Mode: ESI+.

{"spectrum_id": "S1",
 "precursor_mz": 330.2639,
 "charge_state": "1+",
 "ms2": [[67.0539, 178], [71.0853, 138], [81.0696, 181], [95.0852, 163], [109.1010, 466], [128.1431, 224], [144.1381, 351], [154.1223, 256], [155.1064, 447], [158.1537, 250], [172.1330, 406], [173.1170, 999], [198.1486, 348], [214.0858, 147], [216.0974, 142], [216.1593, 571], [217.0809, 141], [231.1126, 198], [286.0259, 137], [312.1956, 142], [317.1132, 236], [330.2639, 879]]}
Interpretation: Composition C18H36NO4+; not identified further. Estimated probability 0.99. Elutes at 337 s.
Peak assignments: 330.2639 C18H36NO4+ (precursor); 216.1593 C11H22NO3+; 198.1486 C11H20NO2+; 173.1170 C9H17O3+; 172.1330 C9H18NO2+; 158.1537 C9H20NO+; 155.1064 C9H15O2+; 154.1223 C9H16NO+; 144.1381 C8H18NO+; 128.1431 C8H18N+; 109.1010 C8H13+; 95.0852 C7H11+; 81.0696 C6H9+; 71.0853 C5H11+; 67.0539 C5H7+

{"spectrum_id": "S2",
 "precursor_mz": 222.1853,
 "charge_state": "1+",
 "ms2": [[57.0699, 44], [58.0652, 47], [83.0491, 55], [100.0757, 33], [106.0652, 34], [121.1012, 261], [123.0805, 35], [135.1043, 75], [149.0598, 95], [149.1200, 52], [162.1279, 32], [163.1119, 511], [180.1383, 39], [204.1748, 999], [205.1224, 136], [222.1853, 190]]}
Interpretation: C14H24NO+; most likely C14H23NO as [M+H]+. No structure assigned. Estimated probability 0.99. Elutes at 338 s.
Peak assignments: 222.1853 C14H24NO+ (precursor); 204.1748 C14H22N+ loss of H2O; 163.1119 C11H15O+ loss of C3H9N; 121.1012 C9H13+; 83.0491 C5H7O+; 58.0652 C3H8N+; 57.0699 C4H9+

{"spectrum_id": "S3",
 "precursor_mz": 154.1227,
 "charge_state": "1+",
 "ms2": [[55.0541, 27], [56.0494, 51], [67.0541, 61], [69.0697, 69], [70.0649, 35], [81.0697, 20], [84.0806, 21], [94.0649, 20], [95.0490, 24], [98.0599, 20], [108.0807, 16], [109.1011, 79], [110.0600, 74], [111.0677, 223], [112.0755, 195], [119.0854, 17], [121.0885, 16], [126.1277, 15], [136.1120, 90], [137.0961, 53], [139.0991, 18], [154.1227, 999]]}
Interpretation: Composition C9H16NO+; not identified further. Estimated probability 1.00. May be an in-source fragment of S1. Elutes at 339 s.
Peak assignments: 154.1227 C9H16NO+ (precursor); 137.0961 C9H13O+ loss of NH3; 136.1120 C9H14N+ loss of H2O; 126.1277 C8H16N+ loss of CO; 119.0854 C9H11+ loss of H2O + NH3; 112.0755 C6H10NO+ loss of C3H6; 110.0600 C6H8NO+ loss of C3H8; 109.1011 C8H13+ loss of CH3NO; 108.0807 C7H10N+ loss of C2H6O; 98.0599 C5H8NO+ loss of C4H8; 95.0490 C6H7O+ loss of C3H9N; 94.0649 C6H8N+ loss of C3H8O; 84.0806 C5H10N+ loss of C4H6O; 81.0697 C6H9+ loss of C3H7NO; 70.0649 C4H8N+ loss of C5H8O; 69.0697 C5H9+ loss of C4H7NO; 67.0541 C5H7+ loss of C4H9NO; 56.0494 C3H6N+ loss of C6H10O; 55.0541 C4H7+ loss of C5H9NO

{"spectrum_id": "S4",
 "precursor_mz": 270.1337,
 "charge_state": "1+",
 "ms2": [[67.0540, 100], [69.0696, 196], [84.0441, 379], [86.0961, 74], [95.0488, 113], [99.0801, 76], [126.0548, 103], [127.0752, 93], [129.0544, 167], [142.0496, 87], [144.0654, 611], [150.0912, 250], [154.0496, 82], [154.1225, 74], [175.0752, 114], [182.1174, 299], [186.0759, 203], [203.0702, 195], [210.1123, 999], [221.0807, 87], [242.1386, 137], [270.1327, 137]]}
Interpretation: Composition C13H20NO5+; not identified further. Estimated probability 0.99. Elutes at 339 s.
Peak assignments: 270.1327 C13H20NO5+ (precursor); 242.1386 C12H20NO4+ loss of CO; 221.0807 C12H13O4+ loss of CH7NO; 210.1123 C11H16NO3+ loss of C2H4O2; 203.0702 C12H11O3+ loss of CH9NO2; 186.0759 C8H12NO4+ loss of C5H8O; 182.1174 C10H16NO2+ loss of C3H4O3; 175.0752 C11H11O2+ loss of C2H9NO3; 154.1225 C9H16NO+; 154.0496 C7H8NO3+; 150.0912 C9H12NO+; 144.0654 C6H10NO3+; 142.0496 C6H8NO3+; 129.0544 C6H9O3+; 127.0752 C7H11O2+; 126.0548 C6H8NO2+; 99.0801 C6H11O+; 95.0488 C6H7O+; 86.0961 C5H12N+; 84.0441 C4H6NO+; 69.0696 C5H9+; 67.0540 C5H7+

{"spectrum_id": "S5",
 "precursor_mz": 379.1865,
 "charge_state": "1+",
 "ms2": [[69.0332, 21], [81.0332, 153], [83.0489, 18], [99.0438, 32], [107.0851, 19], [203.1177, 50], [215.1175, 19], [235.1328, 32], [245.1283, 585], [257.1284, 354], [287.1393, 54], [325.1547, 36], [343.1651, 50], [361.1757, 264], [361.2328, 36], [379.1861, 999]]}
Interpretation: C19H27N2O6+; most likely C19H26N2O6 as [M+H]+. No structure assigned. Estimated probability 0.94. Elutes at 339 s.
Candidates for C19H26N2O6 [M+H]+, with the chance of each: Cc1cc2c3c(c1C)C(C)CCn3c(=O)c(=O)n2CC(O)C(O)C(O)CO: 0.43; CC(O)C(O)C(O)C(O)C1N2CC3(C)CN1CC1(C=C(C=O)C(=O)C=C31)C2 (in silico): 0.05; other: 0.52
Peak assignments: 379.1861 C19H27N2O6+ (precursor); 361.1757 C19H25N2O5+ loss of H2O; 343.1651 C19H23N2O4+ loss of 2 H2O; 325.1547 C19H21N2O3+ loss of 3 H2O; 287.1393 C16H19N2O3+ loss of C3H8O3; 257.1284 C15H17N2O2+; 245.1283 C14H17N2O2+; 235.1328 C14H19O3+; 203.1177 C12H15N2O+; 99.0438 C5H7O2+; 81.0332 C5H5O+

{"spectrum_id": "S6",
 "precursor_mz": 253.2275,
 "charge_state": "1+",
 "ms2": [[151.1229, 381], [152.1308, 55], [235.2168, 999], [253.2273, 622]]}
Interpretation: C15H29N2O+; most likely C15H28N2O as [M+H]+. No structure assigned. Estimated probability 0.96. Elutes at 340 s.
Peak assignments: 253.2273 C15H29N2O+ (precursor); 235.2168 C15H27N2+ loss of H2O; 151.1229 C9H15N2+

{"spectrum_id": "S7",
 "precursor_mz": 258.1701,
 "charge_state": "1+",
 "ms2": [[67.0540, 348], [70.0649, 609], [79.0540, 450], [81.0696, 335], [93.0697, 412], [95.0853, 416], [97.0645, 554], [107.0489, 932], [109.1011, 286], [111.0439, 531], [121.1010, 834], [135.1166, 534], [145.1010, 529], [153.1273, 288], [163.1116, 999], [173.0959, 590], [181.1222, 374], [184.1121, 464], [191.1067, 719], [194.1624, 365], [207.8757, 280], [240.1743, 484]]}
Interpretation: Composition C13H24NO4+; not identified further. Estimated probability 1.00. Elutes at 342 s.
Peak assignments: 191.1067 C12H15O2+ loss of CH9NO2; 181.1222 C11H17O2+ loss of C2H7NO2; 173.0959 C12H13O+ loss of CH11NO3; 163.1116 C11H15O+ loss of C2H9NO3; 153.1273 C10H17O+; 145.1010 C11H13+; 135.1166 C10H15+; 121.1010 C9H13+; 111.0439 C6H7O2+; 109.1011 C8H13+; 107.0489 C7H7O+; 97.0645 C6H9O+; 95.0853 C7H11+; 93.0697 C7H9+; 81.0696 C6H9+; 79.0540 C6H7+; 67.0540 C5H7+

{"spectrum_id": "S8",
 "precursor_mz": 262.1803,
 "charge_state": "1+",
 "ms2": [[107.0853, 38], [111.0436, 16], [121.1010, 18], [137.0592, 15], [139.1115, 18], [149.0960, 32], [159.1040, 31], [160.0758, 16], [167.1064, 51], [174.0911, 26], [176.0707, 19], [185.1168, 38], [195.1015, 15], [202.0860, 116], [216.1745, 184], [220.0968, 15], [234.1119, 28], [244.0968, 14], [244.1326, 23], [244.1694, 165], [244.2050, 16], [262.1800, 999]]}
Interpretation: Composition C16H24NO2+; not identified further. Estimated probability 0.99. Elutes at 342 s.
Peak assignments: 262.1800 C16H24NO2+ (precursor); 244.1694 C16H22NO+ loss of H2O; 216.1745 C15H22N+ loss of CH2O2; 176.0707 C10H10NO2+ loss of C6H14; 174.0911 C11H12NO+ loss of C5H12O; 167.1064 C10H15O2+ loss of C6H9N; 160.0758 C10H10NO+; 159.1040 C11H13N+•; 149.0960 C10H13O+; 139.1115 C9H15O+; 137.0592 C8H9O2+; 121.1010 C9H13+; 111.0436 C6H7O2+; 107.0853 C8H11+

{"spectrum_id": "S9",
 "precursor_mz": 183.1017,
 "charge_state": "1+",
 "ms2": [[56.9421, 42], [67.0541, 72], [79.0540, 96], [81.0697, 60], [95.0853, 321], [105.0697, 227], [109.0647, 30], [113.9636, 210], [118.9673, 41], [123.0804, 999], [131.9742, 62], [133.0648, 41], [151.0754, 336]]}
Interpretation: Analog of 2,6-Dimethoxy-4-methylphenol (COc1cc(C)cc(OC)c1O); mass difference +14.0157, +CH2. 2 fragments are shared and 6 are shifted. That gives C10H14O3 ([M+H]+). The link is tentative. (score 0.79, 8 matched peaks). Elutes at 343 s.
Peak assignments: 151.0754 C9H11O2+ loss of CH4O; 123.0804 C8H11O+ loss of C2H4O2; 109.0647 C7H9O+ loss of C3H6O2; 105.0697 C8H9+ loss of C2H6O3; 95.0853 C7H11+ loss of C3H4O3; 81.0697 C6H9+; 79.0540 C6H7+; 67.0541 C5H7+

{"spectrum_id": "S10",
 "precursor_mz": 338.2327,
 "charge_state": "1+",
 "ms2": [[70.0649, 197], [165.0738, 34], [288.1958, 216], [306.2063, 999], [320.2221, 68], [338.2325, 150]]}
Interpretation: C19H32NO4+; most likely C19H31NO4 as [M+H]+. No structure assigned. Estimated probability 0.96. Elutes at 344 s.
Candidates for C19H31NO4 [M+H]+, with the chance of each: CCCCCC(O)C=Cc1ocnc1CCCCCCC(=O)OC: 0.51; other: 0.49
Peak assignments: 338.2325 C19H32NO4+ (precursor); 320.2221 C19H30NO3+ loss of H2O; 306.2063 C18H28NO3+ loss of CH4O; 288.1958 C18H26NO2+ loss of CH6O2; 70.0649 C4H8N+

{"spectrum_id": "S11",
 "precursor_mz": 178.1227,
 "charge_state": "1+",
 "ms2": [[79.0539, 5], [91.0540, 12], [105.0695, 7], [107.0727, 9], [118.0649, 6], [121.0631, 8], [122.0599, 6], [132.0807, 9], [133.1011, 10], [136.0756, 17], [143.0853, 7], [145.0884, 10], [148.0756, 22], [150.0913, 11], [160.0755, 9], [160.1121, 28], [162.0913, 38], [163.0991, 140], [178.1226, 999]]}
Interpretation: Composition C11H16NO+; not identified further. Estimated probability 1.00. Elutes at 345 s.
Peak assignments: 178.1226 C11H16NO+ (precursor); 163.0991 C10H13NO+•; 162.0913 C10H12NO+ loss of CH4; 160.1121 C11H14N+ loss of H2O; 150.0913 C9H12NO+ loss of C2H4; 148.0756 C9H10NO+ loss of C2H6; 143.0853 C11H11+ loss of H2O + NH3; 136.0756 C8H10NO+ loss of C3H6; 133.1011 C10H13+ loss of CH3NO; 132.0807 C9H10N+ loss of C2H6O; 122.0599 C7H8NO+ loss of C4H8; 118.0649 C8H8N+ loss of C3H8O; 105.0695 C8H9+ loss of C3H7NO; 91.0540 C7H7+ loss of C4H9NO

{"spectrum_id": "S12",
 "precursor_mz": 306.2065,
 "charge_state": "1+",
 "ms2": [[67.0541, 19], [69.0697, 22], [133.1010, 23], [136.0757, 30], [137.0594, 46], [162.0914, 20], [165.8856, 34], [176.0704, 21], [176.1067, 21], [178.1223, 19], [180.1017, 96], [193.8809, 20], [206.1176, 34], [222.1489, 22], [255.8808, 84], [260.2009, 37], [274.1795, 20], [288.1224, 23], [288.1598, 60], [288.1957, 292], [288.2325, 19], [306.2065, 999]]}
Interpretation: Composition C18H28NO3+; not identified further. Estimated probability 0.98. Elutes at 346 s.
Peak assignments: 306.2065 C18H28NO3+ (precursor); 288.1957 C18H26NO2+ loss of H2O; 274.1795 C17H24NO2+ loss of CH4O; 260.2009 C17H26NO+ loss of CH2O2; 222.1489 C13H20NO2+ loss of C5H8O; 206.1176 C12H16NO2+; 180.1017 C10H14NO2+; 178.1223 C11H16NO+; 176.1067 C11H14NO+; 176.0704 C10H10NO2+; 162.0914 C10H12NO+; 137.0594 C8H9O2+; 136.0757 C8H10NO+; 133.1010 C10H13+; 69.0697 C5H9+; 67.0541 C5H7+

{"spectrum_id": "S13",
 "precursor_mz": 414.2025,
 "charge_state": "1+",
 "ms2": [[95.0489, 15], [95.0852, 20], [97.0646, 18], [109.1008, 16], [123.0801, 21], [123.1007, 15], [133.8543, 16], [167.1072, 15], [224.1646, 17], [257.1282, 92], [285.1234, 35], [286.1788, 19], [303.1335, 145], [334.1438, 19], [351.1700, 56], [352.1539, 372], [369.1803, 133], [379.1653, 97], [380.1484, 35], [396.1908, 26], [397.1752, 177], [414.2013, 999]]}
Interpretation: Composition C22H28N3O5+; not identified further. Estimated probability 0.99. Elutes at 347 s.
Peak assignments: 414.2013 C22H28N3O5+ (precursor); 397.1752 C22H25N2O5+ loss of NH3; 396.1908 C22H26N3O4+ loss of H2O; 379.1653 C22H23N2O4+ loss of H2O + NH3; 369.1803 C21H25N2O4+ loss of CH3NO; 352.1539 C21H22NO4+ loss of CH6N2O; 351.1700 C21H23N2O3+ loss of CH5NO2; 334.1438 C21H20NO3+ loss of CH8N2O2; 303.1335 C16H19N2O4+; 286.1788 C18H24NO2+; 285.1234 C16H17N2O3+; 257.1282 C15H17N2O2+; 224.1646 C13H22NO2+; 167.1072 C10H15O2+; 123.0801 C8H11O+; 109.1008 C8H13+; 97.0646 C6H9O+; 95.0852 C7H11+

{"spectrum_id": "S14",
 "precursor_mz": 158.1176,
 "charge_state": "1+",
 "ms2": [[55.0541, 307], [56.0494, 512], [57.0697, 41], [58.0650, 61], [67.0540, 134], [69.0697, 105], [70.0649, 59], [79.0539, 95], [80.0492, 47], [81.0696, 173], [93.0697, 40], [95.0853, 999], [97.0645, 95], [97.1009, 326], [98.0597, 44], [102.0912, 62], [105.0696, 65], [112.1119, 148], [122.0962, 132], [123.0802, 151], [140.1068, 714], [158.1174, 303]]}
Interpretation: Composition C8H16NO2+; not identified further. Estimated probability 1.00. Elutes at 349 s.
Peak assignments: 158.1174 C8H16NO2+ (precursor); 140.1068 C8H14NO+ loss of H2O; 123.0802 C8H11O+ loss of H2O + NH3; 122.0962 C8H12N+ loss of 2 H2O; 112.1119 C7H14N+ loss of CH2O2; 105.0696 C8H9+ loss of 2 H2O + NH3; 102.0912 C5H12NO+ loss of C3H4O; 98.0597 C5H8NO+ loss of C3H8O; 97.1009 C7H13+ loss of CH3NO2; 97.0645 C6H9O+ loss of C2H7NO; 95.0853 C7H11+ loss of CH5NO2; 81.0696 C6H9+ loss of C2H7NO2; 80.0492 C5H6N+ loss of C3H10O2; 79.0539 C6H7+ loss of C2H9NO2; 70.0649 C4H8N+ loss of C4H8O2; 69.0697 C5H9+ loss of C3H7NO2; 67.0540 C5H7+ loss of C3H9NO2; 58.0650 C3H8N+; 57.0697 C4H9+; 56.0494 C3H6N+; 55.0541 C4H7+

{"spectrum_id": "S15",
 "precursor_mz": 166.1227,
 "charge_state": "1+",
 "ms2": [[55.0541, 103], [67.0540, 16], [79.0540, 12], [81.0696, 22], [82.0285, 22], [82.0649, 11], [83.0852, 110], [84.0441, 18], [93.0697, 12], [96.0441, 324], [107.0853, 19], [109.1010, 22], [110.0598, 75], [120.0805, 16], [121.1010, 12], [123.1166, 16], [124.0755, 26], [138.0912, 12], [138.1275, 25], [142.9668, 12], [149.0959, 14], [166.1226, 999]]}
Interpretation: Composition C10H16NO+; not identified further. Estimated probability 1.00. Elutes at 349 s.
Peak assignments: 166.1226 C10H16NO+ (precursor); 149.0959 C10H13O+ loss of NH3; 138.1275 C9H16N+ loss of CO; 124.0755 C7H10NO+ loss of C3H6; 123.1166 C9H15+ loss of HNCO; 120.0805 C8H10N+ loss of C2H6O; 110.0598 C6H8NO+ loss of C4H8; 109.1010 C8H13+ loss of C2H3NO; 107.0853 C8H11+ loss of C2H5NO; 96.0441 C5H6NO+ loss of C5H10; 84.0441 C4H6NO+ loss of C6H10; 83.0852 C6H11+ loss of C4H5NO; 82.0285 C4H4NO+ loss of C6H12; 81.0696 C6H9+ loss of C4H7NO; 67.0540 C5H7+ loss of C5H9NO; 55.0541 C4H7+

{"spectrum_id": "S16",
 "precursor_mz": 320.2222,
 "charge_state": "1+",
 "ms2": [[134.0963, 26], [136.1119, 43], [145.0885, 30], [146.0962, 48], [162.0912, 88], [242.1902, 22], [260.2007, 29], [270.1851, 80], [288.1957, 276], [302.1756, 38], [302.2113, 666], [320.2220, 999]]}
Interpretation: C19H30NO3+; most likely C19H29NO3 as [M+H]+. No structure assigned. Estimated probability 0.74. Elutes at 349 s.
Peak assignments: 320.2220 C19H30NO3+ (precursor); 302.2113 C19H28NO2+ loss of H2O; 288.1957 C18H26NO2+ loss of CH4O; 270.1851 C18H24NO+ loss of CH6O2; 260.2007 C17H26NO+ loss of C2H4O2; 162.0912 C10H12NO+; 146.0962 C10H12N+; 136.1119 C9H14N+

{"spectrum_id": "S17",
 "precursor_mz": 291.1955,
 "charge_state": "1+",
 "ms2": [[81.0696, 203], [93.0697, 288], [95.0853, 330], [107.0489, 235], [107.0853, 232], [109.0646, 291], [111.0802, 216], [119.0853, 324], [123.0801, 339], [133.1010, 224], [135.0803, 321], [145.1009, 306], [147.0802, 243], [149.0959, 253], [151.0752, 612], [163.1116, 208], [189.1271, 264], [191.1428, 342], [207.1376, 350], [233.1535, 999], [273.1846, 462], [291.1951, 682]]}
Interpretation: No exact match. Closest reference: Dihydroartemisinin, CC1CCC2C(C)C(O)OC3OC4(C)CCC1C32OO4 ([M+H-2H2O]+ 249.1485), shifted by +42.0470 (+C3H6). (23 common, 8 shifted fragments) Ion formula C18H27O3+. Treat the relationship as a lead only. Elutes at 350 s.
Peak assignments: 291.1951 C18H27O3+ (precursor); 273.1846 C18H25O2+ loss of H2O; 233.1535 C15H21O2+ loss of C3H6O; 191.1428 C13H19O+; 189.1271 C13H17O+; 163.1116 C11H15O+; 151.0752 C9H11O2+; 149.0959 C10H13O+; 147.0802 C10H11O+; 145.1009 C11H13+; 135.0803 C9H11O+; 133.1010 C10H13+; 123.0801 C8H11O+; 119.0853 C9H11+; 109.0646 C7H9O+; 107.0853 C8H11+; 95.0853 C7H11+; 93.0697 C7H9+; 81.0696 C6H9+

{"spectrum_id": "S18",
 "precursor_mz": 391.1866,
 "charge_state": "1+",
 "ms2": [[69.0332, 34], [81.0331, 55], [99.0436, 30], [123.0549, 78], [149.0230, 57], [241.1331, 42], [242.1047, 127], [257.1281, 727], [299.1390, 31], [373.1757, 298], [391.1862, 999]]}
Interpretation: C20H27N2O6+; most likely C20H26N2O6 as [M+H]+. No structure assigned. Estimated probability 0.77. Elutes at 352 s.
Peak assignments: 391.1862 C20H27N2O6+ (precursor); 373.1757 C20H25N2O5+ loss of H2O; 299.1390 C17H19N2O3+ loss of C3H8O3; 257.1281 C15H17N2O2+; 242.1047 C14H14N2O2+•; 241.1331 C15H17N2O+; 149.0230 C8H5O3+; 123.0549 C6H7N2O+; 99.0436 C5H7O2+; 81.0331 C5H5O+; 69.0332 C4H5O+

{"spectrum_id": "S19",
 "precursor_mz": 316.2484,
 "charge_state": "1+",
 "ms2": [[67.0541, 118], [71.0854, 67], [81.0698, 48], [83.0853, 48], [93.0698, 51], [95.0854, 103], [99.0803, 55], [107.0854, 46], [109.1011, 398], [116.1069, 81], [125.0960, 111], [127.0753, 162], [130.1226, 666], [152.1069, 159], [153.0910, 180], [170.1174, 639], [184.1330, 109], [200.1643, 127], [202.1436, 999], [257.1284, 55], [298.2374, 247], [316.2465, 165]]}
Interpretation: Best ion formula, uncertain: C17H34NO4+. Estimated probability 0.82. Elutes at 354 s.
Peak assignments: 316.2465 C17H34NO4+ (precursor); 298.2374 C17H32NO3+ loss of H2O; 202.1436 C10H20NO3+; 200.1643 C11H22NO2+; 184.1330 C10H18NO2+; 170.1174 C9H16NO2+; 153.0910 C9H13O2+; 152.1069 C9H14NO+; 130.1226 C7H16NO+; 127.0753 C7H11O2+; 125.0960 C8H13O+; 116.1069 C6H14NO+; 109.1011 C8H13+; 107.0854 C8H11+; 99.0803 C6H11O+; 95.0854 C7H11+; 93.0698 C7H9+; 83.0853 C6H11+; 81.0698 C6H9+; 71.0854 C5H11+; 67.0541 C5H7+

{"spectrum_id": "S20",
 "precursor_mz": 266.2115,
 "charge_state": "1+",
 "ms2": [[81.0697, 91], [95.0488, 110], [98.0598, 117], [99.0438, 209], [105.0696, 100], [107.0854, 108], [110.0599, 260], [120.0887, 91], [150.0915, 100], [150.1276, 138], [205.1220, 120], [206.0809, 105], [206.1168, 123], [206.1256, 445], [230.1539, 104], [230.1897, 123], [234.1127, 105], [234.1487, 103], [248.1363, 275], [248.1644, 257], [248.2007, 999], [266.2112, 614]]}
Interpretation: Composition C16H28NO2+; not identified further. Estimated probability 0.99. Elutes at 355 s.
Peak assignments: 266.2112 C16H28NO2+ (precursor); 248.2007 C16H26NO+ loss of H2O; 230.1897 C16H24N+ loss of 2 H2O; 150.1276 C10H16N+; 150.0915 C9H12NO+; 110.0599 C6H8NO+; 107.0854 C8H11+; 105.0696 C8H9+; 99.0438 C5H7O2+; 98.0598 C5H8NO+; 95.0488 C6H7O+; 81.0697 C6H9+

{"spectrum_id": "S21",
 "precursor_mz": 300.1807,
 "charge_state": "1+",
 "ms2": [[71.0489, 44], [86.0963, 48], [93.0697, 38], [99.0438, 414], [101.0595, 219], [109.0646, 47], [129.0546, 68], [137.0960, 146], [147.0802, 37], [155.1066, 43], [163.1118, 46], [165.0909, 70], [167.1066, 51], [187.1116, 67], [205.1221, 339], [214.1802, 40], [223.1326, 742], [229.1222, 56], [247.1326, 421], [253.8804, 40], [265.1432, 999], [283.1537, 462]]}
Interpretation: C15H26NO5+; most likely C15H22O5 as [M+NH4]+. No structure assigned. Estimated probability 0.99. Elutes at 356 s.
Candidates for C15H22O5 [M+NH4]+, with the chance of each: 2,5,8,11,14-Pentadecanepentone, CC(=O)CCC(=O)CCC(=O)CCC(=O)CCC(C)=O: 0.13; other: 0.87
Peak assignments: 283.1537 C15H23O5+ loss of NH3; 265.1432 C15H21O4+ loss of H2O + NH3; 247.1326 C15H19O3+ loss of 2 H2O + NH3; 229.1222 C15H17O2+ loss of H9NO3; 223.1326 C13H19O3+ loss of C2H7NO2; 214.1802 C12H24NO2+ loss of C3H2O3; 205.1221 C13H17O2+ loss of C2H9NO3; 187.1116 C13H15O+; 167.1066 C10H15O2+; 165.0909 C10H13O2+; 163.1118 C11H15O+; 155.1066 C9H15O2+; 137.0960 C9H13O+; 129.0546 C6H9O3+; 109.0646 C7H9O+; 101.0595 C5H9O2+; 99.0438 C5H7O2+; 71.0489 C4H7O+

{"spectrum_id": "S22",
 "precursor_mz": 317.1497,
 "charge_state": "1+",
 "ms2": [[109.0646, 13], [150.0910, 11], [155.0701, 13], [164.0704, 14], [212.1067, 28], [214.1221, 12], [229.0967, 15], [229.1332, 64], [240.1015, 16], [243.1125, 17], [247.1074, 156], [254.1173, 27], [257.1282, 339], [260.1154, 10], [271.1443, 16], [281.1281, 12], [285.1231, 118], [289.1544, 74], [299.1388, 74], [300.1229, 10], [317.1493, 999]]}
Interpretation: C17H21N2O4+; most likely C17H20N2O4 as [M+H]+. No structure assigned. Estimated probability 0.91. Elutes at 357 s.
Peak assignments: 317.1493 C17H21N2O4+ (precursor); 299.1388 C17H19N2O3+ loss of H2O; 289.1544 C16H21N2O3+ loss of CO; 285.1231 C16H17N2O3+ loss of CH4O; 271.1443 C16H19N2O2+ loss of CH2O2; 257.1282 C15H17N2O2+ loss of C2H4O2; 254.1173 C16H16NO2+ loss of CH5NO2; 247.1074 C13H15N2O3+ loss of C4H6O; 243.1125 C14H15N2O2+ loss of C3H6O2; 240.1015 C15H14NO2+ loss of C2H7NO2; 229.1332 C14H17N2O+ loss of C3H4O3; 229.0967 C13H13N2O2+ loss of C4H8O2; 212.1067 C14H14NO+; 164.0704 C9H10NO2+

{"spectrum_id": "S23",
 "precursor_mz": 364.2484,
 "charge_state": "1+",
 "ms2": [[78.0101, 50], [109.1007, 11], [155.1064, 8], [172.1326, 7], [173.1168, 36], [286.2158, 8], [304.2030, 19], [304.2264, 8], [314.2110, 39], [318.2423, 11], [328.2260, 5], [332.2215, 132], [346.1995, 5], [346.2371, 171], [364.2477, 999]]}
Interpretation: C21H34NO4+; most likely C21H33NO4 as [M+H]+. No structure assigned. Estimated probability 0.75. Elutes at 359 s.
Peak assignments: 364.2477 C21H34NO4+ (precursor); 346.2371 C21H32NO3+ loss of H2O; 332.2215 C20H30NO3+ loss of CH4O; 318.2423 C20H32NO2+ loss of CH2O2; 314.2110 C20H28NO2+ loss of CH6O2; 304.2264 C19H30NO2+ loss of C2H4O2; 304.2030 C19H28O3+•; 286.2158 C19H28NO+ loss of C2H6O3; 173.1168 C9H17O3+; 172.1326 C9H18NO2+; 155.1064 C9H15O2+; 109.1007 C8H13+

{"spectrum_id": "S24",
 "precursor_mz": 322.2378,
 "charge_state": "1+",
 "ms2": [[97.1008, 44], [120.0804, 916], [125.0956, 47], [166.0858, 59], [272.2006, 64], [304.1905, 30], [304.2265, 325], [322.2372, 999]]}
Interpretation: Level 3: related to the [M+H]+ ion of 3-hydroxytetradecanoyl phenylalanine, CCCCCCCCCCCC(O)CC(=O)NC(Cc1ccccc1)C(=O)O, with -C4H6O (-70.0419 Da). (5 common, 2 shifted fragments) Formula C19H31NO3, [M+H]+. The link is tentative. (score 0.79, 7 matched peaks). Elutes at 361 s.
Peak assignments: 322.2372 C19H32NO3+ (precursor); 304.2265 C19H30NO2+ loss of H2O; 166.0858 C9H12NO2+; 120.0804 C8H10N+; 97.1008 C7H13+

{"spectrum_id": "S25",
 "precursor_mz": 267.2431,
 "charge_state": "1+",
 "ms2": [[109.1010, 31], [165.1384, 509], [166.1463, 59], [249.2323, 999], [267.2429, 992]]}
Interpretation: Composition C16H31N2O+; not identified further. Estimated probability 0.95. Elutes at 362 s.
Peak assignments: 267.2429 C16H31N2O+ (precursor); 249.2323 C16H29N2+ loss of H2O; 165.1384 C10H17N2+

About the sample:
MS platform: Orbitrap Fusion Lumos
Sample: material: algal extract; method: positive mode, MS2, Orbitrap Fusion Lumos
Data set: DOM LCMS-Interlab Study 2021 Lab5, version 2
